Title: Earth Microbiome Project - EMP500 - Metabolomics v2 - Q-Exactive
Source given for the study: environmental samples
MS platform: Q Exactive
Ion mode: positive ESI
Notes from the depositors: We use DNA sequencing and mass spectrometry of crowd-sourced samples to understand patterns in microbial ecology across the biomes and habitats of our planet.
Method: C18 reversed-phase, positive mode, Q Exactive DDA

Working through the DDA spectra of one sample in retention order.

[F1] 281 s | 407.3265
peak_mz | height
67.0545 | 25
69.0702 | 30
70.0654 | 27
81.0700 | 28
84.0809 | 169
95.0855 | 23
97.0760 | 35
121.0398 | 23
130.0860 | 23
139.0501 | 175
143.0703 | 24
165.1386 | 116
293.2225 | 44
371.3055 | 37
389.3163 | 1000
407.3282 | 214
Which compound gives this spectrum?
Composition C24H43N2O3+; not identified further.
Peak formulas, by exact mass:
  m/z 84.0809 C5H10N+
  m/z 139.0501 C6H7N2O2+
  m/z 165.1386 C10H17N2+
  m/z 293.2225 C17H29N2O2+
  m/z 389.3163 C24H41N2O2+ loss of H2O
  m/z 407.3282 C24H43N2O3+ precursor

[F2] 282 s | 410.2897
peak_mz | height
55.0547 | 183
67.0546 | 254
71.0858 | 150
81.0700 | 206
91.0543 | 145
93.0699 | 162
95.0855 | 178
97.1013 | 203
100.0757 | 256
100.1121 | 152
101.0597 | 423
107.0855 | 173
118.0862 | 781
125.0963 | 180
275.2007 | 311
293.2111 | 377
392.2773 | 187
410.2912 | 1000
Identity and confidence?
Ion C23H40NO5+, likely [M+H]+ of C23H39NO5; structure open.
Peak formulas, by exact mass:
  m/z 55.0547 C4H7+
  m/z 67.0546 C5H7+
  m/z 71.0858 C5H11+
  m/z 81.0700 C6H9+
  m/z 91.0543 C7H7+
  m/z 93.0699 C7H9+
  m/z 95.0855 C7H11+
  m/z 97.1013 C7H13+
  m/z 100.0757 C5H10NO+
  m/z 100.1121 C6H14N+
  m/z 101.0597 C5H9O2+
  m/z 107.0855 C8H11+
  m/z 118.0862 C5H12NO2+
  m/z 125.0963 C8H13O+
  m/z 275.2007 C18H27O2+
  m/z 293.2111 C18H29O3+
  m/z 410.2912 C23H40NO5+ precursor

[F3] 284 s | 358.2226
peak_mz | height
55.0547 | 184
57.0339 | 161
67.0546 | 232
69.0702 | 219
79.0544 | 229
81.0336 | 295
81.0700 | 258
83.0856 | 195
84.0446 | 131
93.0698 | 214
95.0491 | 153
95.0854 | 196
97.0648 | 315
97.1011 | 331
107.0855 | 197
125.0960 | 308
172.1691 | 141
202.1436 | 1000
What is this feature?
Composition C18H32NO6+; not identified further.
Peak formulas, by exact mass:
  m/z 55.0547 C4H7+
  m/z 57.0339 C3H5O+
  m/z 67.0546 C5H7+
  m/z 69.0702 C5H9+
  m/z 79.0544 C6H7+
  m/z 81.0336 C5H5O+
  m/z 81.0700 C6H9+
  m/z 83.0856 C6H11+
  m/z 93.0698 C7H9+
  m/z 95.0491 C6H7O+
  m/z 95.0854 C7H11+
  m/z 97.0648 C6H9O+
  m/z 97.1011 C7H13+
  m/z 107.0855 C8H11+
  m/z 125.0960 C8H13O+
  m/z 172.1691 C10H22NO+
  m/z 202.1436 C10H20NO3+

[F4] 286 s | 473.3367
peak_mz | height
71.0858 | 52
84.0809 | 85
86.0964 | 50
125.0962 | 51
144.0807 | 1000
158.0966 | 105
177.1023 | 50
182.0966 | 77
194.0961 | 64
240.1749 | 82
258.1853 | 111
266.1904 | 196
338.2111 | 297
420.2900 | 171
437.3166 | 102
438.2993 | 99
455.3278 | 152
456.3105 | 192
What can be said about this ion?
Composition C28H45N2O4+; not identified further.
Peak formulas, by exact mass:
  m/z 71.0858 C5H11+
  m/z 84.0809 C5H10N+
  m/z 86.0964 C5H12N+
  m/z 125.0962 C8H13O+
  m/z 144.0807 C10H10N+
  m/z 158.0966 C11H12N+
  m/z 177.1023 C10H13N2O+
  m/z 182.0966 C13H12N+
  m/z 194.0961 C14H12N+
  m/z 240.1749 C17H22N+
  m/z 258.1853 C17H24NO+
  m/z 266.1904 C19H24N+
  m/z 420.2900 C28H38NO2+ loss of 2 H2O + NH3
  m/z 437.3166 C28H41N2O2+ loss of 2 H2O
  m/z 438.2993 C28H40NO3+ loss of H2O + NH3
  m/z 455.3278 C28H43N2O3+ loss of H2O
  m/z 456.3105 C28H42NO4+ loss of NH3

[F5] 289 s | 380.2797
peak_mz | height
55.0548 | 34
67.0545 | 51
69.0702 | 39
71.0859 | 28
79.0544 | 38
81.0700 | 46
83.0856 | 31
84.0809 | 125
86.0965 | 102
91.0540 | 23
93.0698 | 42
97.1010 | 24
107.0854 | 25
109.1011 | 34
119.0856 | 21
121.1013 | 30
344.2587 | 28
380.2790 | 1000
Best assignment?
Composition C22H38NO4+; not identified further.
Peak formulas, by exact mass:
  m/z 55.0548 C4H7+
  m/z 67.0545 C5H7+
  m/z 69.0702 C5H9+
  m/z 71.0859 C5H11+
  m/z 79.0544 C6H7+
  m/z 81.0700 C6H9+
  m/z 83.0856 C6H11+
  m/z 84.0809 C5H10N+
  m/z 86.0965 C5H12N+
  m/z 91.0540 C7H7+
  m/z 93.0698 C7H9+
  m/z 97.1010 C7H13+
  m/z 107.0854 C8H11+
  m/z 109.1011 C8H13+
  m/z 119.0856 C9H11+
  m/z 344.2587 C22H34NO2+ loss of 2 H2O
  m/z 380.2790 C22H38NO4+ precursor

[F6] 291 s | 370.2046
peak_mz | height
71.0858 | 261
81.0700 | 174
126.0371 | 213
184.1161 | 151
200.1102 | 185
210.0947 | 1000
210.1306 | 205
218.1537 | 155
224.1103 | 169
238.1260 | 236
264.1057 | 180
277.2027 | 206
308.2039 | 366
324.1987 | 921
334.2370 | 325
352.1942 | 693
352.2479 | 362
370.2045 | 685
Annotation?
Best ion formula, uncertain: C19H32NO4S+.
Peak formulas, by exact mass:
  m/z 71.0858 C5H11+
  m/z 81.0700 C6H9+
  m/z 126.0371 C6H8NS+
  m/z 184.1161 C10H18NS+
  m/z 200.1102 C10H18NOS+
  m/z 210.0947 C11H16NOS+
  m/z 210.1306 C12H20NS+
  m/z 218.1537 C14H20NO+
  m/z 224.1103 C12H18NOS+
  m/z 238.1260 C13H20NOS+
  m/z 277.2027 C17H27NO2+•
  m/z 308.2039 C18H30NOS+ loss of CH2O3
  m/z 324.1987 C18H30NO2S+ loss of CH2O2
  m/z 352.1942 C19H30NO3S+ loss of H2O
  m/z 370.2045 C19H32NO4S+ precursor

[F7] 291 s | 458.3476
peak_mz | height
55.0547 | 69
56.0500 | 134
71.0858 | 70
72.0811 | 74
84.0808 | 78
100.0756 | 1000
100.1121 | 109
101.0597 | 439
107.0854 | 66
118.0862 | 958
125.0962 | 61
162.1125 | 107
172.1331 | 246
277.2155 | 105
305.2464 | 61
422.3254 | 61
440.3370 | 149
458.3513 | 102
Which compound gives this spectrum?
Best ion formula, uncertain: C25H48NO6+.
Peak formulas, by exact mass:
  m/z 55.0547 C4H7+
  m/z 56.0500 C3H6N+
  m/z 71.0858 C5H11+
  m/z 72.0811 C4H10N+
  m/z 84.0808 C5H10N+
  m/z 100.0756 C5H10NO+
  m/z 100.1121 C6H14N+
  m/z 101.0597 C5H9O2+
  m/z 107.0854 C8H11+
  m/z 118.0862 C5H12NO2+
  m/z 125.0962 C8H13O+
  m/z 162.1125 C7H16NO3+
  m/z 172.1331 C9H18NO2+
  m/z 422.3254 C25H44NO4+ loss of 2 H2O
  m/z 440.3370 C25H46NO5+ loss of H2O
  m/z 458.3513 C25H48NO6+ precursor

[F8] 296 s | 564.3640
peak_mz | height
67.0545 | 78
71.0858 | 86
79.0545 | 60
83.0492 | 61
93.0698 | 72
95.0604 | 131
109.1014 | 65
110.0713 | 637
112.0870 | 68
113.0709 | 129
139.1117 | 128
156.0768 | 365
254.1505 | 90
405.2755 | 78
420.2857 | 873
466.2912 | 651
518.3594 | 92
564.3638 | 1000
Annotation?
Composition C30H50N3O7+; not identified further.
Peak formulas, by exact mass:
  m/z 67.0545 C5H7+
  m/z 71.0858 C5H11+
  m/z 79.0545 C6H7+
  m/z 83.0492 C5H7O+
  m/z 93.0698 C7H9+
  m/z 95.0604 C5H7N2+
  m/z 109.1014 C8H13+
  m/z 110.0713 C5H8N3+
  m/z 112.0870 C5H10N3+
  m/z 113.0709 C5H9N2O+
  m/z 139.1117 C9H15O+
  m/z 156.0768 C6H10N3O2+
  m/z 254.1505 C12H20N3O3+
  m/z 405.2755 C23H37N2O4+
  m/z 420.2857 C23H38N3O4+
  m/z 466.2912 C24H40N3O6+ loss of C6H10O
  m/z 518.3594 C29H48N3O5+ loss of CH2O2
  m/z 564.3638 C30H50N3O7+ precursor
